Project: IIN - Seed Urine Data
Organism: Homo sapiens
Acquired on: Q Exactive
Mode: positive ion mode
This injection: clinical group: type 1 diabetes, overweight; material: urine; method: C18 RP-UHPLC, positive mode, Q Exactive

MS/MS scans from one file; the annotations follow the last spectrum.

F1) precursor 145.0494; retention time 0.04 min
71.0493 30 C4H7O+
81.0335 9 C5H5O+
84.9597 12
85.0284 7 C4H5O2+
99.0439 100 C5H7O2+
127.0388 21 C6H7O3+
145.0494 16 C6H9O4+ (precursor)
F2) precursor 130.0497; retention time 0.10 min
56.9652 6
57.0339 6 C3H5O+
61.0400 17
77.0129 10
83.0492 6
84.0444 100 C4H6NO+
84.0808 38
85.0648 7
87.0040 11
88.0756 5
89.0183 12
98.0236 37 C4H4NO2+
98.9863 4
107.0289 5
113.9636 5
116.9970 7
130.0498 17 C5H8NO3+ (precursor)
F3) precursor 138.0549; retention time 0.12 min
55.9348 15
56.9652 21
67.0546 33 C5H7+
79.0542 14 C6H7+
81.0701 17
82.0652 55 C5H8N+
83.0492 56 C5H7O+
93.0697 23
95.0490 44 C6H7O+
96.0443 17 C5H6NO+
110.0600 100 C6H8NO+
111.0555 16
120.0444 18 C7H6NO+
121.0285 33 C7H5O2+
121.0395 58
122.0600 27
128.9507 24
138.0548 70 C7H8NO2+ (precursor)
F4) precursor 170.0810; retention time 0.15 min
70.0654 17 C4H8N+
81.0700 11 C6H9+
89.0710 10
95.0127 100 C5H3O2+
98.0599 23 C5H8NO+
100.0756 31 C5H10NO+
110.0600 16 C6H8NO+
111.0439 18 C6H7O2+
124.0393 44 C6H6NO2+
124.0754 24 C7H10NO+
125.0599 11 C7H9O2+
125.0706 10
126.0550 11 C6H8NO2+
128.0706 14 C6H10NO2+
142.0863 22 C7H12NO2+
147.0247 12
152.0704 41 C8H10NO2+
170.0808 63 C8H12NO3+ (precursor)
F5) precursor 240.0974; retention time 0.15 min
61.0400 22
70.0654 47 C4H8N+
81.0335 15 C5H5O+
89.0596 18 C4H9O2+
105.0335 87 C7H5O+
114.0661 67 C4H8N3O+
134.0964 12 C9H12N+
140.0455 18 C5H6N3O2+
161.0521 20
165.1022 29 C9H13N2O+
170.9738 12
180.0641 20
193.0970 13
194.0922 58 C9H12N3O2+
198.9685 18
216.9795 34
234.9895 26
240.0980 100 C10H14N3O4+ (precursor)
F6) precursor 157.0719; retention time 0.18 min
55.0547 4
83.0492 13
98.0600 8
112.0756 11
114.0661 100 C4H8N3O+
116.0705 8
125.0025 7
135.0075 6
140.0455 4 C5H6N3O2+
140.0702 4
157.0717 6 C5H9N4O2+ (precursor)
F7) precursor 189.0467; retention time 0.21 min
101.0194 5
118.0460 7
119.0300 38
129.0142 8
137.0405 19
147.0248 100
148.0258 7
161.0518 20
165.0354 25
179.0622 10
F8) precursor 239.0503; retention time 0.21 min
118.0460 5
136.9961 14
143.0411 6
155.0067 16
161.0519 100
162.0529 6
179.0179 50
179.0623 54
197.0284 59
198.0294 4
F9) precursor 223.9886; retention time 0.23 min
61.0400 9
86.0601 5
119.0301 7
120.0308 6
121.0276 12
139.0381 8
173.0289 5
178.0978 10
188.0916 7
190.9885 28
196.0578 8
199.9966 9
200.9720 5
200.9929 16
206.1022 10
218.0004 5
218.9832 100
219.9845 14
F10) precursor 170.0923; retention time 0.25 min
83.0603 5 C4H7N2+
96.0681 49
97.0761 14 C5H9N2+
100.0755 4
109.0760 75 C6H9N2+
124.0868 71 C6H10N3+
125.0709 9 C6H9N2O+
126.1024 30 C6H12N3+
170.0923 100 C7H12N3O2+ (precursor)
F11) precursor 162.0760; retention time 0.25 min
60.0447 8 C2H6NO+
60.0812 65 C3H10N+
69.0337 18 C4H5O+
72.0446 9 C3H6NO+
84.0444 16 C4H6NO+
84.0808 20 C5H10N+
85.0284 30 C4H5O2+
96.0442 14 C5H6NO+
97.0283 68 C5H5O2+
98.0599 14 C5H8NO+
102.0912 28
103.0388 100 C4H7O3+
115.0388 16 C5H7O3+
126.0546 7 C6H8NO2+
127.0389 20 C6H7O3+
130.0860 9
144.0654 40 C6H10NO3+
162.0764 28 C6H12NO4+ (precursor)
F12) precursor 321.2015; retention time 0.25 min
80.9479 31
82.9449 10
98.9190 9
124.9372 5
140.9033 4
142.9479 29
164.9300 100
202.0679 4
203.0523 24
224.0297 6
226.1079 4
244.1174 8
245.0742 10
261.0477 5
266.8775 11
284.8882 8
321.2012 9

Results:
F1 (145.0494): Ion formula C6H9O4+; adduct and structure open.
F2 (130.0497): Ion formula C5H8NO3+; adduct and structure open.
F3 (138.0549): Ion formula C7H8NO2+; adduct and structure open.
F4 (170.0810): Ion formula C8H12NO3+; adduct and structure open.
F5 (240.0974): Tentative composition C10H14N3O4+.
F6 (157.0719): C5H9N4O2+; most likely C5H8N4O2 as [M+H]+. No structure assigned.
F7 (189.0467): Unassigned.
F8 (239.0503): Not annotated.
F9 (223.9886): Not annotated.
F10 (170.0923): [M+H]+ of 3-methylhistidine (C7H11N3O2); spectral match. c1(CC(N)C(=O)O)cncn1C Could also be 1-Methyl-L-histidine (Cn1cnc(CC(N)C(=O)O)c1).
F11 (162.0760): Ion formula C6H12NO4+; adduct and structure open.
F12 (321.2015): No confident match or formula.
